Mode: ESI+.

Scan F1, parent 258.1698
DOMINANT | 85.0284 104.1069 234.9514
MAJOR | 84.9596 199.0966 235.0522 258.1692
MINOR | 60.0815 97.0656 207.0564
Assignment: Lipid: CAR 6:1 (C13H23NO4, [M+H]+). Elutes at 1.6 min.
Fragment ions: 258.1692 precursor; 199.0966 C10H15O4+ (loss of C3H9N); 104.1069 C5H14NO+; 97.0656 C6H9O+; 85.0284 C4H5O2+; 60.0815 C3H10N+

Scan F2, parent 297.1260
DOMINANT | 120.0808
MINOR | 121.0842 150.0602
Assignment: C14H20N2O3S, seen as [M+H]+. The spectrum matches H-Phe-Met-OH, CSCCC(NC(=O)C(N)Cc1ccccc1)C(=O)O (MSI level 2). (Organic acids and derivatives / Carboxylic acids and derivatives). Elutes at 1.6 min.
Fragment ions: 120.0808 C8H10N+ phenylalanine immonium

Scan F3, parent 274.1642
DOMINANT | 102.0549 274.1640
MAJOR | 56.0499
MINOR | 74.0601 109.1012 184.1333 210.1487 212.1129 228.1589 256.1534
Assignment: Likely formula C13H23NO5 ([M+H]+, ion C13H24NO5+). Class: Carboxylic acids and derivatives. Confidence 0.77. Elutes at 2.2 min.
Fragment ions: 274.1640 precursor; 256.1534 C13H22NO4+ (loss of H2O); 228.1589 C12H22NO3+ (loss of CH2O2); 210.1487 C12H20NO2+ (loss of CH2O2 + H2O); 184.1333 C10H18NO2+ (loss of C3H6O3); 109.1012 C8H13+; 102.0549 C4H8NO2+; 74.0601 C3H8NO+; 56.0499 C3H6N+

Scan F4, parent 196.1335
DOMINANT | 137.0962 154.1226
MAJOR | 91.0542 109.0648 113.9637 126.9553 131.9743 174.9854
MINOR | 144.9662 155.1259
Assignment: Ion formula C11H18NO2+; adduct and structure open. Confidence 0.95. Elutes at 2.3 min.
Fragment ions: 154.1226 C9H16NO+ (loss of C2H2O); 137.0962 C9H13O+ (loss of C2H5NO); 109.0648 C7H9O+ (loss of C4H9NO); 91.0542 C7H7+

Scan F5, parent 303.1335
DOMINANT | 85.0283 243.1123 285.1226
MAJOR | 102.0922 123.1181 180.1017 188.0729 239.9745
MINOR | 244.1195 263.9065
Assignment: Formula C16H18N2O4 ([M+H]+), rings plus double bonds: 9. No structure assigned. Elutes at 2.4 min.
Fragment ions: 285.1226 C16H17N2O3+ (loss of H2O); 244.1195 C14H16N2O2+•; 243.1123 C14H15N2O2+ (loss of C2H4O2); 180.1017 C10H14NO2+; 102.0922 C5H12NO+; 85.0283 C4H5O2+

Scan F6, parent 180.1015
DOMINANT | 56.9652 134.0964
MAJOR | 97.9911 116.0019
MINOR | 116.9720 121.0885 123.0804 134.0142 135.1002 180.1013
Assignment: Likely formula C10H13NO2 ([M+H]+, ion C10H14NO2+). Confidence 0.98. Elutes at 2.9 min.
Fragment ions: 180.1013 precursor; 134.0964 C9H12N+ (loss of CH2O2); 123.0804 C8H11O+ (loss of C2H3NO); 121.0885 C8H11N+•

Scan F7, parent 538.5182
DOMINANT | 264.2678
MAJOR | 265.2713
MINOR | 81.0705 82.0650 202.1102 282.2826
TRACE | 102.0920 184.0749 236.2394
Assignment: Level 3: C34H67NO3 | [M+H]+ | Cer 18:1;O2/16:0 or isomer. Double-bond positions are not determined. Class: ceramide. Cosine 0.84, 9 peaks. Elutes at 3.1 min.
Fragment ions: 264.2678 C18H34N+; 82.0650 C5H8N+; 81.0705 C6H9+

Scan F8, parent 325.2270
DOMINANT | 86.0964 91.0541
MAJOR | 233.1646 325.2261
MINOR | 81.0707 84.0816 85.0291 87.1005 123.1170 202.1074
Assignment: Level 3: C21H29N2O | [M]+ | Denatonium or isomer | c1(C[N+](CC)(CC)CC(=O)Nc2c(C)cccc2C)ccccc1. Compound class: Carboxylic acids and derivatives. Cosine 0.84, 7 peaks. Elutes at 3.2 min.
Fragment ions: 325.2261 precursor; 233.1646 C14H21N2O+ (loss of C7H8); 91.0541 C7H7+; 86.0964 C5H12N+; 84.0816 C5H10N+

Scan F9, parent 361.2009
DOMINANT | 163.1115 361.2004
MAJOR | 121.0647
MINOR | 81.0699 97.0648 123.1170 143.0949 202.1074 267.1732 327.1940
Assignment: Formula C21H28O5, ion [M+H]+. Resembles Cortisone (CC12CCC(=O)C=C1CCC1C2C(=O)CC2(C)C1CCC2(O)C(=O)CO) but not peak for peak; possibly an isomer. Compound class: Lipids and lipid-like molecules > Steroids and steroid derivatives. Elutes at 3.2 min.
Fragment ions: 361.2004 precursor; 267.1732 C19H23O+ (loss of C2H6O4); 163.1115 C11H15O+; 121.0647 C8H9O+; 97.0648 C6H9O+; 81.0699 C6H9+

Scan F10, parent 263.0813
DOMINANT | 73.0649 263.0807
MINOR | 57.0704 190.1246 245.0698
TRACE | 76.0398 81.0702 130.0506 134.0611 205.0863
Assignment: Precursor ion composition C16H11N2O2+; no structure assigned. Elutes at 3.3 min.
Fragment ions: 263.0807 precursor; 245.0698 C16H9N2O+ (loss of H2O)

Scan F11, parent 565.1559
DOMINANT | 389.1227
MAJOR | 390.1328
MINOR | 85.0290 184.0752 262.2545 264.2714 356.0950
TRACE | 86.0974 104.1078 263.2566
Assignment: Likely formula C26H28O14 ([M+H]+, ion C26H29O14+). Class: Flavonoids. Confidence 0.92. Elutes at 3.3 min.
Fragment ions: 390.1328 C20H22O8+•; 389.1227 C20H21O8+; 85.0290 C4H5O2+

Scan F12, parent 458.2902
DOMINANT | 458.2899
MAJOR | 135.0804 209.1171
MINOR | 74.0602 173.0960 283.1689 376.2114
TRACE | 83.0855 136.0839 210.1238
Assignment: Likely formula C27H39NO5 ([M+H]+, ion C27H40NO5+). Class: Benzene and substituted derivatives. Confidence 0.95. Elutes at 3.4 min.
Candidates for C27H39NO5 [M+H]+, with the chance of each: CC(C)(c1ccc(OCC(O)CO)cc1)c1ccc(OCC(O)CNC2CCCCC2)cc1 (in silico) (0.22); not listed (0.78)
Fragment ions: 458.2899 precursor; 376.2114 C21H30NO5+ (loss of C6H10); 283.1689 C19H23O2+; 209.1171 C12H17O3+; 173.0960 C12H13O+; 135.0804 C9H11O+; 83.0855 C6H11+; 74.0602 C3H8NO+

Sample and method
Organism or sample type: Homo sapiens
MS platform: Q Exactive
Preparation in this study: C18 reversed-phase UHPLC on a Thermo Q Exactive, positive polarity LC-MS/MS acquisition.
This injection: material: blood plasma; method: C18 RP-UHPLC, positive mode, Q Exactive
Project: ONR HumanStudy
MassIVE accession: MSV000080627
